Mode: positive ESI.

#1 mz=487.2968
319.1090 24.76 <C17H20O4P+>
375.1718 100.00 <C21H28O4P+>
431.2341 11.65 <C25H36O4P+>
Call: C29H44O4P+; most likely C29H43O4P as [M+H]+. No structure assigned. Retention time: 807 s.
Candidates for C29H43O4P [M+H]+, with the chance of each: CC(C)(C)c1cc2c(c(C(C)(C)C)c1)OP(=O)(O)Oc1c(cc(C(C)(C)C)cc1C(C)(C)C)C2 (33%); CC(C)(C)c1ccc2c(C(C)(C)C)c1Cc1c(C(C)(C)C)ccc(c1C(C)(C)C)OP(=O)(O)O2 (4%); COP1(=O)Oc2c(cc(C(C)(C)C)cc2C(C)(C)C)-c2cc(C(C)(C)C)cc(C(C)(C)C)c2O1 (4%); CC(C)(C)c1cc2c(c(C(C)(C)C)c1)Cc1c(cc(C(C)(C)C)cc1C(C)(C)C)OP(=O)(O)O2 (4%); none of these (55%)

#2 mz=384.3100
99.0437 3.84
103.0753 100.00 <C5H11O2+>
119.0698 5.61 <C5H11O3+>
163.1322 5.76 <C8H19O3+>
179.9497 2.98
181.9008 3.62
227.1270 5.60 <C12H19O4+>
317.8000 2.84
Call: Precursor ion composition C22H42NO4+; no structure assigned. Retention time: 820 s.

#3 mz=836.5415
91.0543 12.18 <C7H7+>
93.0699 12.46 <C7H9+>
95.0856 18.05 <C7H11+>
105.0699 9.66 <C8H9+>
109.1012 13.01 <C8H13+>
117.0698 9.72 <C9H9+>
119.0856 11.66 <C9H11+>
123.1167 5.87 <C9H15+>
131.0854 11.33 <C10H11+>
133.1011 5.90 <C10H13+>
145.1009 7.55 <C11H13+>
207.9977 20.43
341.3047 18.44 <C21H41O3+>
651.5336 100.00
Call: Lipid: PS 40:6 (C46H78NO10P, [M+H]+). Only the total of carbons and double bonds is known. Retention time: 854 s.

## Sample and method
Organism or sample type: Mus musculus
MS platform: LTQ Orbitrap Velos
Sample: method: lipidomics LC-MS/MS positive mode, LTQ Orbitrap Velos; time: 4 days; material: lung
Title: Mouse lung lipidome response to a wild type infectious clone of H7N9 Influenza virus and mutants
